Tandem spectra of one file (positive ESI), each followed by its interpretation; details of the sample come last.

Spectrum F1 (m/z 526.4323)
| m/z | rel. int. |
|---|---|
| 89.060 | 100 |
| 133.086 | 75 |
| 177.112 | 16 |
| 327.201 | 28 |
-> C27H60NO8+; most likely C27H56O8 as [M+NH4]+. No structure assigned. Likely class: Organooxygen compounds. Retention time: 7.4 min.
Ranked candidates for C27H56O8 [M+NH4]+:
  CCCCCCCCCCCCCOCCOCCOCCOCCOCCOCCOCCO (0.19)
  CCCCCCCCCCCC(C)OCCOCCOCCOCCOCCOCCOCCO (in silico) (0.10)
  other (0.71)

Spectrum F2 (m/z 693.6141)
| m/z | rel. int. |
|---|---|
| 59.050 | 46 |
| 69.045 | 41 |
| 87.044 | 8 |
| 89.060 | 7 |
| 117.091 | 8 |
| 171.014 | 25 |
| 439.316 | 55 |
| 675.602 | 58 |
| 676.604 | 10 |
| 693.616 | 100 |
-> Formula only (level 4): C42H80N2O5, [M+H]+. Retention time: 11.7 min.

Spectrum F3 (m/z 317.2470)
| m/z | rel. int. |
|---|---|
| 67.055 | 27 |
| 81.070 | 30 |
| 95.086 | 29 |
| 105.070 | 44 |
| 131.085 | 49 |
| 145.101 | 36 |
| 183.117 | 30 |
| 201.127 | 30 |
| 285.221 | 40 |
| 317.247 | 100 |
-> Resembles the [M+H]+ spectrum of 6-pentadeca-1,3,6,9-tetraenyloxan-2-one (CCCCCC=CCC=CCC=CC=CC1CCCC(=O)O1, m/z 303.2319); the precursor differs by +CH2. Ion C21H33O2+, neutral C21H32O2. Most simply one more CH2 (methylated form or homolog), position undetermined. The scaffold is a hypothesis. Retention time: 7.5 min.

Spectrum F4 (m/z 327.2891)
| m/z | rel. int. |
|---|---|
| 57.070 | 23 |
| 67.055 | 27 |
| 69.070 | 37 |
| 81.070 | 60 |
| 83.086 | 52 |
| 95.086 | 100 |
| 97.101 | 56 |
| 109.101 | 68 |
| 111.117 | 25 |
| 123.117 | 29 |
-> Fragment formulas: 109.101 C8H13+, 95.086 C7H11+, 81.070 C6H9+. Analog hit: MG 18:1 | [M+H-H2O]+ | delta -12.0000 | -C. That gives C20H39O3+. Treat the relationship as a lead only. Retention time: 7.7 min.

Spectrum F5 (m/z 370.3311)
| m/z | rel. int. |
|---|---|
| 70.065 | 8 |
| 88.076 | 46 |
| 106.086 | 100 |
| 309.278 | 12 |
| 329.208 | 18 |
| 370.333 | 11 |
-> C22H43NO3, [M+H]+: FA 18:1 amide of diethanolamine or an isomer (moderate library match). Belongs to N-acyl amide. Retention time: 7.3 min.

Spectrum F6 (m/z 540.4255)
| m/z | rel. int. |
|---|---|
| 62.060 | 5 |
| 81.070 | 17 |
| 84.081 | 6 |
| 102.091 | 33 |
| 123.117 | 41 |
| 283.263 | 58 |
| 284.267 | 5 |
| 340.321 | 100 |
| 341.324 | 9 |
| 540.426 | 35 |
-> The ion is C31H58NO6+. Likely class: Fatty Acyls. Retention time: 7.3 min.

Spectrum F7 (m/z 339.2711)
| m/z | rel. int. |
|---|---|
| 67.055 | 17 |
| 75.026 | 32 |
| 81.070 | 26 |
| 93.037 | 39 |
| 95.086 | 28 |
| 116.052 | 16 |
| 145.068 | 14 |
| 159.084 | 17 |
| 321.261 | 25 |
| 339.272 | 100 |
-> The ion is best explained as C21H39OS+. Retention time: 7.4 min.

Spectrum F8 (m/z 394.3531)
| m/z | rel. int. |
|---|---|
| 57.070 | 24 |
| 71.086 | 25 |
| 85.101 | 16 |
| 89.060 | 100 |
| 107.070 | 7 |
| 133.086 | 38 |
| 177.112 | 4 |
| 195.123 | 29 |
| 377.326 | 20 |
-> Fragments: 195.123 C8H19O5+, 71.086 C5H11+. C21H48NO5+; most likely C21H44O5 as [M+NH4]+. No structure assigned. Likely class: Organooxygen compounds. Retention time: 7.6 min.
Ranked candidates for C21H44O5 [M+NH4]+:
  2-[2-[2-(2-tridecoxyethoxy)ethoxy]ethoxy]ethanol, CCCCCCCCCCCCCOCCOCCOCCOCCO (0.30)
  2-[2-[2-[2-(11-methyldodecoxy)ethoxy]ethoxy]ethoxy]ethanol, CC(C)CCCCCCCCCCOCCOCCOCCOCCO (0.05)
  other (0.65)

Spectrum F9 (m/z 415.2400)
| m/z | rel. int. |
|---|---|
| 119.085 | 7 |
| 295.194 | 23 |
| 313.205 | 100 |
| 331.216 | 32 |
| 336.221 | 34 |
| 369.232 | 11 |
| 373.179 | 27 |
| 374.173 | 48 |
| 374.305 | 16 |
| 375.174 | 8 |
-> No confident match or formula. Retention time: 7.8 min.

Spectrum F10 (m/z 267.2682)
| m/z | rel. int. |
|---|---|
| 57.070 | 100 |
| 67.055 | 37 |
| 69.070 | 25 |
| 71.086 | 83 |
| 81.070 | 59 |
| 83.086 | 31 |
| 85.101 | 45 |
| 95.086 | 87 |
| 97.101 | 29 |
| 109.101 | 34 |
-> Main product ions: 95.086 C7H11+, 81.070 C6H9+, 71.086 C5H11+, 57.070 C4H9+. The ion is C18H35O+. Retention time: 8.4 min.
Ranked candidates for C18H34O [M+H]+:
  octadec-1-yn-3-ol, C#CC(O)CCCCCCCCCCCCCCC (0.05)
  octadec-1-en-5-one, C=CCCC(=O)CCCCCCCCCCCCC (0.05)
  octadec-17-en-6-one, C=CCCCCCCCCCCC(=O)CCCCC (0.04)
  other (0.86)

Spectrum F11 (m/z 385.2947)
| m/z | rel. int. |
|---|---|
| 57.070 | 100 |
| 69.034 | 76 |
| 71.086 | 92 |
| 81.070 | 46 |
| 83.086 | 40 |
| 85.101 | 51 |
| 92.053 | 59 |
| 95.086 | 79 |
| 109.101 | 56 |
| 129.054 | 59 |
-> The ion is C22H41O5+. Retention time: 8.3 min.
Ranked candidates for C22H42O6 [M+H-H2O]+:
  Span 40, CCCCCCCCCCCCCCCC(=O)OCC(O)C1OCC(O)C1O (0.30)
  other (0.70)

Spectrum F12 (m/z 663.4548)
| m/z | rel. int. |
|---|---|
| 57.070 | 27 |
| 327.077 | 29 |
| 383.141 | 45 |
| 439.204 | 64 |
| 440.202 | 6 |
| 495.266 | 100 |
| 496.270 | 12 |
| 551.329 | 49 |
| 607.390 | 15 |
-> The ion is C42H64O4P+. Likely class: Organic phosphoric acids and derivatives. Retention time: 10.6 min.

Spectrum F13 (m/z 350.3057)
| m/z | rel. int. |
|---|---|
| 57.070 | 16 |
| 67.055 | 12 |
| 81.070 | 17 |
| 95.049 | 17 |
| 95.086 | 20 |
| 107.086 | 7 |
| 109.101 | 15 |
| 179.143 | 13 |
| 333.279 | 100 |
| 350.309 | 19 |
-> The ion is C22H40NO2+. Likely class: Fatty Acyls. Retention time: 8.2 min.

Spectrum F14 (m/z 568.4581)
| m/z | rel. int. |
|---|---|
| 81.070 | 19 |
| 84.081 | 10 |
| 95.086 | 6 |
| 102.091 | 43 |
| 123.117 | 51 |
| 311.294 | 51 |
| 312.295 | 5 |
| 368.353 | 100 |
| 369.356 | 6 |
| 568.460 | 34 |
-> C33H62NO6+; most likely C33H61NO6 as [M+H]+. No structure assigned. Likely class: Fatty Acyls. Retention time: 8.1 min.
Ranked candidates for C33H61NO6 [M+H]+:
  CCCCCCCCCCCCCCCCCC(=O)OCCN1C(C)(C)CC(OC(=O)CCC(=O)O)CC1(C)C (in silico) (0.22)
  other (0.78)

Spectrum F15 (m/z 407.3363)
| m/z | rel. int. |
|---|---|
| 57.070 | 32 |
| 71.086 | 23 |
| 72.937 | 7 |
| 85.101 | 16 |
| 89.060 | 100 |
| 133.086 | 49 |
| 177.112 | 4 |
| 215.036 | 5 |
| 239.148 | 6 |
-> Fragments: 71.086 C5H11+, 57.070 C4H9+. Tentative: Laureth-5 (C22H46O6, [M+H]+), CCCCCCCCCCCCOCCOCCOCCOCCOCCO, or a close isomer. Chain isomers are possible. (Organic oxygen compounds > Organooxygen compounds). Retention time: 7.2 min.

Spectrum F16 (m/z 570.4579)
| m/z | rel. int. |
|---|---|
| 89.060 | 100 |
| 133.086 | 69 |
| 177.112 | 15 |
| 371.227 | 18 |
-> C29H64NO9+; most likely C29H60O9 as [M+NH4]+. No structure assigned. Retention time: 7.4 min.
Ranked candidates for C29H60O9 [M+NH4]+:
  CCCCCCCCCCCC(C)OCCOCCOCCOCCOCCOCCOCCOCCO (0.26)
  CCCCCCCCCCCCCOCCOCCOCCOCCOCCOCCOCCOCCO (0.14)
  CCCCCCCCCCC(CC)OCCOCCOCCOCCOCCOCCOCCOCCO (in silico) (0.04)
  CCCCCCC(CCCCCC)OCCOCCOCCOCCOCCOCCOCCOCCO (in silico) (0.03)
  other (0.53)

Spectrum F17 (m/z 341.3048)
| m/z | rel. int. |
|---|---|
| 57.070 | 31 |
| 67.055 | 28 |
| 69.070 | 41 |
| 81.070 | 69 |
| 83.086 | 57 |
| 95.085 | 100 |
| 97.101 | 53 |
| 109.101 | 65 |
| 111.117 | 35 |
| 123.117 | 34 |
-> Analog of FA 22:1; mass difference +1.9793, +O -CH2. That gives C21H40O3 ([M+H]+). The formula is firmer than the structure. Retention time: 8.0 min.

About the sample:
Source: Mus musculus
Acquired on: Q Exactive
Sample: health: healthy; method: C18 reverse phase, positive mode, Q Exactive; treatment: control (no sleep deprivation); strain: C57BL/6N; material: serum; extract: methanol-water (4:1)
Project: ONR Primary - plasma
Accession: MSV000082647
